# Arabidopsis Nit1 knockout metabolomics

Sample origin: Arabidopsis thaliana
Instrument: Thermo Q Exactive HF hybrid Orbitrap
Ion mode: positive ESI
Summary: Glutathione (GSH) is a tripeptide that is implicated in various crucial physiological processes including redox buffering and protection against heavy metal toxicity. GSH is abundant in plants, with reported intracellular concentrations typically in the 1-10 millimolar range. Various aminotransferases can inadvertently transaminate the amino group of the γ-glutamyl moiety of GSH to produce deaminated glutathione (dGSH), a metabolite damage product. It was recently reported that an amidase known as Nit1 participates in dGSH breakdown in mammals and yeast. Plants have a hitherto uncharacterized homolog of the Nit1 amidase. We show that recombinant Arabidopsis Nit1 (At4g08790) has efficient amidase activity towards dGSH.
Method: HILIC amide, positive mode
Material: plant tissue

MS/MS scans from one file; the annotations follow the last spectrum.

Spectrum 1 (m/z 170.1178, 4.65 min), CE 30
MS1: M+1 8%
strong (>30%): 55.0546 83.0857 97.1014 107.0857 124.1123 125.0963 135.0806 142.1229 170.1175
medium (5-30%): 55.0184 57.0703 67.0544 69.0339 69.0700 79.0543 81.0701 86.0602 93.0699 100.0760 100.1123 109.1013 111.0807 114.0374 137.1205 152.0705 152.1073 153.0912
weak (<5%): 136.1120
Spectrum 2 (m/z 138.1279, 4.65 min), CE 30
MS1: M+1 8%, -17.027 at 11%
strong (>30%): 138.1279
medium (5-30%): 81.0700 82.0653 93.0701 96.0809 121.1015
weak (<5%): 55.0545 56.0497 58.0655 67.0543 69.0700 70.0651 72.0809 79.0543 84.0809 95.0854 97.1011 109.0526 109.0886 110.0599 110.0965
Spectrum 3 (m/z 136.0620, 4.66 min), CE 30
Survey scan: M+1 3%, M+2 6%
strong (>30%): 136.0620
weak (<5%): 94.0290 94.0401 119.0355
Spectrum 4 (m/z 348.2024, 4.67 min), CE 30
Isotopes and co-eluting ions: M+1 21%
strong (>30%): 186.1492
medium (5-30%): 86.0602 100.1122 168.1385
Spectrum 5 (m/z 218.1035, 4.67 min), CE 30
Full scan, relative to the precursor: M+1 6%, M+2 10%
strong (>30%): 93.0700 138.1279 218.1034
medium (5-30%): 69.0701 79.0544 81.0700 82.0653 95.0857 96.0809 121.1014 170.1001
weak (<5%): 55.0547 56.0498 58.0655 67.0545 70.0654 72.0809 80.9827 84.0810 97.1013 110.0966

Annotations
1 (170.1178): Ion formula C9H16NO2+; adduct and structure open.
Assigned peaks: 55.0184: C3H3O+ | 55.0546: C4H7+ | 57.0703: C4H9+ | 67.0544: C5H7+ | 69.0339: C4H5O+ | 69.0700: C5H9+ | 79.0543: C6H7+ (loss of C3H9NO2) | 81.0701: C6H9+ (loss of C3H7NO2) | 83.0857: C6H11+ (loss of C3H5NO2) | 86.0602: C4H8NO+ (loss of C5H8O) | 93.0699: C7H9+ (loss of C2H7NO2) | 97.1014: C7H13+ (loss of C2H3NO2) | 100.0760: C5H10NO+ (loss of C4H6O) | 100.1123: C6H14N+ (loss of C3H2O2) | 107.0857: C8H11+ (loss of CH5NO2) | 109.1013: C8H13+ (loss of CH3NO2) | 111.0807: C7H11O+ (loss of C2H5NO) | 124.1123: C8H14N+ (loss of CH2O2) | 125.0963: C8H13O+ (loss of CH3NO) | 135.0806: C9H11O+ (loss of H2O + NH3) | 142.1229: C8H16NO+ (loss of CO) | 152.1073: C9H14NO+ (loss of H2O) | 153.0912: C9H13O2+ (loss of NH3) | 170.1175: precursor
2 (138.1279): Ion formula C9H16N+; adduct and structure open.
Assigned peaks: 55.0545: C4H7+ (loss of C5H9N) | 56.0497: C3H6N+ (loss of C6H10) | 58.0655: C3H8N+ (loss of C6H8) | 67.0543: C5H7+ (loss of C4H9N) | 69.0700: C5H9+ (loss of C4H7N) | 70.0651: C4H8N+ (loss of C5H8) | 72.0809: C4H10N+ (loss of C5H6) | 79.0543: C6H7+ (loss of C3H9N) | 81.0700: C6H9+ (loss of C3H7N) | 82.0653: C5H8N+ (loss of C4H8) | 84.0809: C5H10N+ (loss of C4H6) | 93.0701: C7H9+ (loss of C2H7N) | 95.0854: C7H11+ (loss of C2H5N) | 96.0809: C6H10N+ (loss of C3H6) | 97.1011: C7H13+ (loss of C2H3N) | 110.0965: C7H12N+ (loss of C2H4) | 121.1015: C9H13+ (loss of NH3) | 138.1279: precursor
3 (136.0620): Ion formula C5H6N5+; adduct and structure open.
Assigned peaks: 94.0401: C4H4N3+ (loss of CH2N2) | 119.0355: C5H3N4+ (loss of NH3) | 136.0620: precursor
4 (348.2024): Ion C16H30NO7+, likely [M+H]+ of C16H29NO7; structure open. Class: Fatty Acyls. Confidence 0.91.
Assigned peaks: 86.0602: C4H8NO+ | 100.1122: C6H14N+ | 168.1385: C10H18NO+ | 186.1492: C10H20NO2+
Structure candidates for C16H29NO7 [M+H]+, most likely first: 0.18 O=C(CCCOC1OC(CO)C(O)C(O)C1O)NC1CCCCC1 (in silico) | 0.82 other
5 (218.1035): Ion C10H20NS2+, likely [M+H]+ of C10H19NS2; structure open. Confidence 0.86.
Assigned peaks: 55.0547: C4H7+ | 58.0655: C3H8N+ | 67.0545: C5H7+ | 69.0701: C5H9+ | 72.0809: C4H10N+ | 79.0544: C6H7+ | 81.0700: C6H9+ | 82.0653: C5H8N+ | 84.0810: C5H10N+ | 93.0700: C7H9+ | 95.0857: C7H11+ | 96.0809: C6H10N+ | 121.1014: C9H13+ (loss of CH7NS2) | 138.1279: C9H16N+ (loss of CH4S2) | 170.1001: C9H16NS+ (loss of CH4S) | 218.1034: precursor
